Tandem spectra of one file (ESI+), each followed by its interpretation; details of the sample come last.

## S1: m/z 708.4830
184.0739(100) C5H15NO4P+ | 59.0613(51) | 86.0972(20) C5H12N+ | 708.4840(12) precursor | 91.9330(8) | 125.0002(6) C2H6O4P+ | 527.4395(4) | 91.9280(4)
Assignment: Ion formula C36H71NO10P+; adduct and structure open. Likely class: Glycerophospholipids. Confidence 0.98. Observed at 6.0 min.

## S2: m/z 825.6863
184.0737(100) C5H15NO4P+ | 86.0972(18) C5H12N+ | 125.0002(10) C2H6O4P+ | 185.0775(5) | 60.0817(4)
Assignment: Ion formula C48H94N2O6P+; adduct and structure open. Confidence 0.99. Observed at 13.8 min.

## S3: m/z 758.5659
184.0737(100) C5H15NO4P+ | 86.0972(17) C5H12N+ | 385.3470(12) C27H45O+ | 125.0002(9) C2H6O4P+ | 367.3364(9) C27H43+ | 758.5712(7) precursor | 59.0613(6) | 403.3132(4) | 95.0862(4) | 159.1170(3) | 60.0817(3)
Assignment: Lipid PC 34:2 (C42H80NO8P, [M+H]+); chains and positions are not fixed. Confidence 0.91. Observed at 14.6 min.

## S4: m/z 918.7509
81.0707(100) C6H9+ | 67.0552(84) C5H7+ | 95.0863(78) C7H11+ | 597.4896(66) C39H65O4+ | 91.0550(61) C7H7+ | 93.0706(59) C7H9+ | 79.0551(58) C6H7+ | 105.0705(41) C8H9+ | 119.0860(41) C9H11+ | 107.0861(35) C8H11+ | 121.1019(35) C9H13+ | 109.1019(34) C8H13+ | 621.4888(32) C41H65O4+ | 623.5028(27) C41H67O4+
Assignment: Ion formula C59H100NO6+; adduct and structure open. Likely class: Glycerolipids. Confidence 0.99. Observed at 15.5 min.

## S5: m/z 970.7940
81.0707(100) C6H9+ | 95.0862(80) C7H11+ | 91.0550(59) C7H7+ | 673.4539(56) C43H61O6+ | 93.0706(50) C7H9+ | 625.5204(49) C41H69O4+ | 79.0551(45) C6H7+ | 109.1018(40) C8H13+ | 119.0861(34) C9H11+ | 105.0706(33) C8H9+ | 69.0707(32) C5H9+ | 121.1017(30) C9H13+ | 83.0863(30) C6H11+ | 107.0862(29) C8H11+
Assignment: Ion formula probably C63H104NO6+. Observed at 15.8 min.

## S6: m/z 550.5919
550.5930(100) precursor | 57.0708(13) C4H9+ | 71.0864(11) C5H11+ | 282.3159(8) C19H40N+ | 95.0862(7) C7H11+ | 58.0661(6) C3H8N+ | 81.0706(6) C6H9+ | 85.1020(6) C6H13+ | 296.3319(6) C20H42N+ | 109.1019(5) C8H13+ | 69.0707(5) C5H9+ | 83.0864(5) C6H11+ | 67.0550(4) C5H7+ | 102.1284(3) C6H16N+
Assignment: Ion formula C37H76NO+; adduct and structure open. Confidence 0.92. Observed at 16.6 min.

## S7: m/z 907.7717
907.7744(100) precursor | 95.0863(11) C7H11+ | 81.0707(9) C6H9+ | 625.5187(8) | 74.0973(8) | 69.0708(8) C5H9+ | 83.0864(7) C6H11+ | 603.5367(6) | 67.0551(6) C5H7+ | 109.1018(5) C8H13+ | 97.1020(5) C7H13+ | 121.1018(5) C9H13+ | 100.8660(4) | 135.1171(4) C10H15+
Assignment: C57H104NaO6+; most likely C57H104O6 as [M+Na]+. No structure assigned. Likely class: Glycerolipids. Confidence 0.91. Observed at 16.8 min.

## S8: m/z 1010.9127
655.5676(100) C43H75O4+ | 95.0863(46) C7H11+ | 81.0707(43) C6H9+ | 715.6605(38) C47H87O4+ | 656.5711(29) | 109.1019(25) C8H13+ | 93.0706(23) C7H9+ | 83.0864(22) C6H11+ | 97.1018(20) C7H13+ | 91.9299(19) | 121.1019(16) C9H13+ | 135.1173(14) C10H15+ | 261.2225(14) C18H29O+ | 79.0551(14) C6H7+
Assignment: Level 3: TG 62:5 | C65H116O6 | [M+NH4]+. Observed at 17.4 min.

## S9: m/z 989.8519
989.8526(100) precursor | 81.0708(12) C6H9+ | 95.0864(9) C7H11+ | 102.1284(9) | 74.0974(4) | 109.9859(4) | 109.1021(3) C8H13+ | 71.0864(2) C5H11+ | 88.1130(2) | 687.6330(2) | 621.4844(2) | 91.9310(2) | 79.0551(2) C6H7+ | 709.6134(2)
Assignment: C63H114NaO6+; most likely C63H114O6 as [M+Na]+. No structure assigned. Likely class: Glycerolipids. Confidence 0.94. Observed at 17.4 min.

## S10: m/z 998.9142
701.6460(100) C46H85O4+ | 95.0863(62) C7H11+ | 81.0706(60) C6H9+ | 599.5044(56) C39H67O4+ | 702.6465(33) | 88.1129(26) | 109.1017(21) C8H13+ | 600.5060(13) | 93.0708(13) C7H9+ | 69.0707(13) C5H9+ | 83.0863(12) C6H11+ | 263.2371(11) C18H31O+ | 91.0547(10) C7H7+ | 121.1015(10) C9H13+
Assignment: Ion formula C64H120NO6+; adduct and structure open. Likely class: Glycerolipids. Confidence 1.00. Observed at 17.6 min.

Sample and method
Organism or sample type: Homo sapiens
Instrument: Q-Exactive
Preparation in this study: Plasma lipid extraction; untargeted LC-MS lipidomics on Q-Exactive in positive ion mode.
Clinical group: early-stage lung cancer
Method: positive mode LC-MS, Q-Exactive
Material: plasma
Data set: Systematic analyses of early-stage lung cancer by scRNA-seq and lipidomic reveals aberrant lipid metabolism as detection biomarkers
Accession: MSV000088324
